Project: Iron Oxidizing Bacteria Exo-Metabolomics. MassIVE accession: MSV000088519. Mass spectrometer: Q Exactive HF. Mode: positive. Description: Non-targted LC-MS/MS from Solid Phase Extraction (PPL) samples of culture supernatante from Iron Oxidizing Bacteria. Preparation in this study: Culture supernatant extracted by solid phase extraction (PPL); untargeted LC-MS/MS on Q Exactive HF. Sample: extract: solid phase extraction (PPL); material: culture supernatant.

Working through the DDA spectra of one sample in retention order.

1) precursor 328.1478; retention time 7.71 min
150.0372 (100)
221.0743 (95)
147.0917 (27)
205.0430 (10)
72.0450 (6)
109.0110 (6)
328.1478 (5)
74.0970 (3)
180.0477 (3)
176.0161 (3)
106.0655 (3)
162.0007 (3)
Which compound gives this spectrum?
Likely formula C18H21N3OS ([M+H]+, ion C18H22N3OS+).
Fragment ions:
m/z 328.1478 C18H22N3OS+ (precursor)
m/z 221.0743 C11H13N2OS+
m/z 205.0430 C10H9N2OS+
m/z 150.0372 C8H8NS+
m/z 147.0917 C9H11N2+
m/z 109.0110 C6H5S+
m/z 72.0450 C3H6NO+

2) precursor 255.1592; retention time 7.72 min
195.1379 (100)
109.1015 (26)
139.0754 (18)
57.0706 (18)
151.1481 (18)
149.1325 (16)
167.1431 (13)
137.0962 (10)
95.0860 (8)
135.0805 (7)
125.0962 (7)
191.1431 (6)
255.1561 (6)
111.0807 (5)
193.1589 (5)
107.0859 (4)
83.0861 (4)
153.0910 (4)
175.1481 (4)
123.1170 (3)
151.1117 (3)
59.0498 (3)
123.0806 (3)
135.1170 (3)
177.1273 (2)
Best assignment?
Likely formula C14H22O4 ([M+H]+, ion C14H23O4+).
Fragment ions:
m/z 195.1379 C12H19O2+ (loss of C2H4O2)
m/z 193.1589 C13H21O+ (loss of CH2O3)
m/z 191.1431 C13H19O+ (loss of CH2O2 + H2O)
m/z 167.1431 C11H19O+ (loss of C3H4O3)
m/z 151.1481 C11H19+
m/z 149.1325 C11H17+
m/z 139.0754 C8H11O2+
m/z 137.0962 C9H13O+
m/z 135.0805 C9H11O+
m/z 125.0962 C8H13O+
m/z 111.0807 C7H11O+
m/z 109.1015 C8H13+
m/z 107.0859 C8H11+
m/z 95.0860 C7H11+
m/z 83.0861 C6H11+
m/z 57.0706 C4H9+

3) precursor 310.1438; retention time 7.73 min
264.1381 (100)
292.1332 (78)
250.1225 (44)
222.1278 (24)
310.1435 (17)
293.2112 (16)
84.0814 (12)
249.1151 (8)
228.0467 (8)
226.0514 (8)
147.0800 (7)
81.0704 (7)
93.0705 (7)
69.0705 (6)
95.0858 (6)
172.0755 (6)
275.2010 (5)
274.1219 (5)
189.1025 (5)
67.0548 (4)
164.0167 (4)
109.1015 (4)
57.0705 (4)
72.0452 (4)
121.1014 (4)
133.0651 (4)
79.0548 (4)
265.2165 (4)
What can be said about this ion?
Likely formula C19H19NO3 ([M+H]+, ion C19H20NO3+).
Fragment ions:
m/z 310.1435 C19H20NO3+ (precursor)
m/z 292.1332 C19H18NO2+ (loss of H2O)
m/z 264.1381 C18H18NO+ (loss of CH2O2)
m/z 250.1225 C17H16NO+ (loss of C2H4O2)
m/z 226.0514 C13H8NO3+ (loss of C6H12)
m/z 222.1278 C16H16N+ (loss of C3H4O3)
m/z 172.0755 C11H10NO+
m/z 147.0800 C10H11O+
m/z 121.1014 C9H13+
m/z 109.1015 C8H13+
m/z 95.0858 C7H11+
m/z 93.0705 C7H9+
m/z 84.0814 C5H10N+
m/z 81.0704 C6H9+
m/z 72.0452 C3H6NO+
m/z 69.0705 C5H9+
m/z 67.0548 C5H7+
m/z 57.0705 C4H9+

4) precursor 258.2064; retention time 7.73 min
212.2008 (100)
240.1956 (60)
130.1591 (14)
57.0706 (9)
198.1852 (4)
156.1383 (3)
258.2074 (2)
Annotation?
Likely formula C14H27NO3 ([M+H]+, ion C14H28NO3+). Likely class: Fatty Acyls.
Fragment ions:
m/z 258.2074 C14H28NO3+ (precursor)
m/z 240.1956 C14H26NO2+ (loss of H2O)
m/z 212.2008 C13H26NO+ (loss of CH2O2)
m/z 130.1591 C8H20N+
m/z 57.0706 C4H9+
Chance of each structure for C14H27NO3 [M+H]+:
30% 6-(octylamino)-6-oxohexanoic acid, CCCCCCCCNC(=O)CCCCC(=O)O
70% none of these

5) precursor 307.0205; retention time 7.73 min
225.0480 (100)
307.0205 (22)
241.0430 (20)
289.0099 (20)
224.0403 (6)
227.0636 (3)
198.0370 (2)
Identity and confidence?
Likely formula C13H10N2O3S2 ([M+H]+, ion C13H11N2O3S2+).
Fragment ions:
m/z 307.0205 C13H11N2O3S2+ (precursor)
m/z 289.0099 C13H9N2O2S2+ (loss of H2O)
m/z 241.0430 C13H9N2OS+ (loss of H2O2S)
m/z 225.0480 C13H9N2S+ (loss of H2O3S)

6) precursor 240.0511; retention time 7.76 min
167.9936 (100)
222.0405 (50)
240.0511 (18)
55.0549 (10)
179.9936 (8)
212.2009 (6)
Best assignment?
Likely formula C11H13NOS2 ([M+H]+, ion C11H14NOS2+). Likely class: Benzothiazoles.
Fragment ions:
m/z 240.0511 C11H14NOS2+ (precursor)
m/z 222.0405 C11H12NS2+ (loss of H2O)
m/z 179.9936 C8H6NS2+ (loss of C3H8O)
m/z 167.9936 C7H6NS2+ (loss of C4H8O)
m/z 55.0549 C4H7+
Chance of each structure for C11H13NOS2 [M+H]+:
23% 3-(1,3-benzothiazol-2-ylsulfanyl)butan-2-ol, CC(O)C(C)Sc1nc2ccccc2s1
16% 1-(1,3-benzothiazol-2-ylsulfanyl)butan-2-ol, CCC(O)CSc1nc2ccccc2s1
5% 4-(1,3-benzothiazol-2-ylsulfanyl)butan-2-ol, CC(O)CCSc1nc2ccccc2s1
56% none of these

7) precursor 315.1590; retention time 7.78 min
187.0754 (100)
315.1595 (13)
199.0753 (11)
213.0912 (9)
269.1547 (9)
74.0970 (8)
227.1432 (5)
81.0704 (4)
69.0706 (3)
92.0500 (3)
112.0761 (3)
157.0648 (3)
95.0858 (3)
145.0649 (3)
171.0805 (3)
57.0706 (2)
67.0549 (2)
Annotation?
Composition C19H23O4+; not identified further. Likely class: Prenol lipids.
Fragment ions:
m/z 315.1595 C19H23O4+ (precursor)
m/z 269.1547 C18H21O2+ (loss of CH2O2)
m/z 227.1432 C16H19O+ (loss of C3H4O3)
m/z 213.0912 C14H13O2+
m/z 199.0753 C13H11O2+
m/z 187.0754 C12H11O2+

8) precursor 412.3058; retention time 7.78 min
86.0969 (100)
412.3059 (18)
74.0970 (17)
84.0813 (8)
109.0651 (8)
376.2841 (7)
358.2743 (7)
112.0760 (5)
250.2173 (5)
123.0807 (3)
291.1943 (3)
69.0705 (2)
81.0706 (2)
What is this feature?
Likely formula C23H41NO5 ([M+H]+, ion C23H42NO5+).
Fragment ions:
m/z 412.3059 C23H42NO5+ (precursor)
m/z 358.2743 C23H36NO2+ (loss of 3 H2O)
m/z 250.2173 C16H28NO+
m/z 112.0760 C6H10NO+
m/z 109.0651 C7H9O+
m/z 86.0969 C5H12N+
m/z 84.0813 C5H10N+
m/z 74.0970 C4H12N+

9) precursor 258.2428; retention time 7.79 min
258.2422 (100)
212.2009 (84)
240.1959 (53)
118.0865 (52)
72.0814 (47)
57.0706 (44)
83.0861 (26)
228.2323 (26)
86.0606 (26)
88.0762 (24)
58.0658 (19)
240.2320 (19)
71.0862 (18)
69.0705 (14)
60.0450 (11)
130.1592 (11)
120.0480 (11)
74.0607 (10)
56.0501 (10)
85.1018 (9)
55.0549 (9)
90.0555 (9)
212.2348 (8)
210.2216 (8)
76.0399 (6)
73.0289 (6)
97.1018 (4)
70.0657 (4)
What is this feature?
Composition C15H32NO2+; not identified further.
Fragment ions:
m/z 258.2422 C15H32NO2+ (precursor)
m/z 240.2320 C15H30NO+ (loss of H2O)
m/z 228.2323 C14H30NO+ (loss of CH2O)
m/z 212.2009 C13H26NO+ (loss of C2H6O)
m/z 210.2216 C14H28N+ (loss of CH4O2)
m/z 130.1592 C8H20N+
m/z 118.0865 C5H12NO2+
m/z 97.1018 C7H13+
m/z 90.0555 C3H8NO2+
m/z 88.0762 C4H10NO+
m/z 86.0606 C4H8NO+
m/z 85.1018 C6H13+
m/z 83.0861 C6H11+
m/z 76.0399 C2H6NO2+
m/z 74.0607 C3H8NO+
m/z 73.0289 C3H5O2+
m/z 72.0814 C4H10N+
m/z 71.0862 C5H11+
m/z 70.0657 C4H8N+
m/z 69.0705 C5H9+
m/z 60.0450 C2H6NO+
m/z 58.0658 C3H8N+
m/z 57.0706 C4H9+
m/z 56.0501 C3H6N+
m/z 55.0549 C4H7+

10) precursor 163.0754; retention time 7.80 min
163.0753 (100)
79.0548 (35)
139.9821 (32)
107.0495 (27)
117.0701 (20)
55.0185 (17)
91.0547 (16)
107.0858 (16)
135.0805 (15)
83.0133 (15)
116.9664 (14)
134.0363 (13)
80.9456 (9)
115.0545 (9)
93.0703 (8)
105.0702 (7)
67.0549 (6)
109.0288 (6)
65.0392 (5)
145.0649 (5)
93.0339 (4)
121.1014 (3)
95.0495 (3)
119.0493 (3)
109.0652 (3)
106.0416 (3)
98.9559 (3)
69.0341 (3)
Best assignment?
Composition C10H11O2+; not identified further.
Fragment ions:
m/z 163.0753 C10H11O2+ (precursor)
m/z 145.0649 C10H9O+ (loss of H2O)
m/z 135.0805 C9H11O+ (loss of CO)
m/z 134.0363 C8H6O2+•
m/z 119.0493 C8H7O+ (loss of C2H4O)
m/z 117.0701 C9H9+ (loss of CH2O2)
m/z 115.0545 C9H7+ (loss of CH4O2)
m/z 109.0652 C7H9O+ (loss of C3H2O)
m/z 109.0288 C6H5O2+ (loss of C4H6)
m/z 107.0858 C8H11+ (loss of C2O2)
m/z 107.0495 C7H7O+ (loss of C3H4O)
m/z 105.0702 C8H9+ (loss of C2H2O2)
m/z 95.0495 C6H7O+ (loss of C4H4O)
m/z 93.0703 C7H9+ (loss of C3H2O2)
m/z 93.0339 C6H5O+ (loss of C4H6O)
m/z 91.0547 C7H7+ (loss of C3H4O2)
m/z 83.0133 C4H3O2+ (loss of C6H8)
m/z 79.0548 C6H7+ (loss of C4H4O2)
m/z 69.0341 C4H5O+ (loss of C6H6O)
m/z 67.0549 C5H7+ (loss of C5H4O2)
m/z 65.0392 C5H5+ (loss of C5H6O2)
m/z 55.0185 C3H3O+

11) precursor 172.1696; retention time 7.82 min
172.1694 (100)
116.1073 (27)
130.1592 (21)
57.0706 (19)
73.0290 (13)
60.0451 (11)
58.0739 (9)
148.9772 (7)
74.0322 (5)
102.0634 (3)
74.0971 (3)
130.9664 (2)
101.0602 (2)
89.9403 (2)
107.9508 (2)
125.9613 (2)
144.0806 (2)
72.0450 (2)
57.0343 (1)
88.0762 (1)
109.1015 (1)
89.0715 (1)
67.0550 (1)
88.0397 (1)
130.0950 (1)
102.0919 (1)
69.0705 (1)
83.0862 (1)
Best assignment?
Likely formula C10H21NO ([M+H]+, ion C10H22NO+).
Fragment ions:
m/z 172.1694 C10H22NO+ (precursor)
m/z 130.1592 C8H20N+ (loss of C2H2O)
m/z 116.1073 C6H14NO+ (loss of C4H8)
m/z 109.1015 C8H13+ (loss of C2H9NO)
m/z 88.0762 C4H10NO+ (loss of C6H12)
m/z 74.0971 C4H12N+ (loss of C6H10O)
m/z 72.0450 C3H6NO+
m/z 67.0550 C5H7+
m/z 60.0451 C2H6NO+
m/z 57.0706 C4H9+
m/z 57.0343 C3H5O+

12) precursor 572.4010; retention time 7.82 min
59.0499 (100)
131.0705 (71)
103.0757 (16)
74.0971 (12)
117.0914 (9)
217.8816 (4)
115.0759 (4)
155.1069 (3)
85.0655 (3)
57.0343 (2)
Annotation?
Likely formula C27H54O11 ([M+NH4]+, ion C27H58NO11+).
Fragment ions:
m/z 131.0705 C6H11O3+
m/z 117.0914 C6H13O2+
m/z 103.0757 C5H11O2+
m/z 59.0499 C3H7O+
Chance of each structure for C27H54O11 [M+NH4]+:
10% CC(O)COC(C)COC(C)COC(C)COC(C)COC(C)COC(C)COC(C)COC(C)C(=O)O (in silico)
8% CC(O)COC(C)COC(C)COC(C)C(=O)OC(C)COC(C)COC(C)COC(C)COC(C)CO
7% CC(O)COC(C)COC(C)COC(C)COC(C)COC(C)COC(C)COC(C)COCCC(=O)O
75% none of these
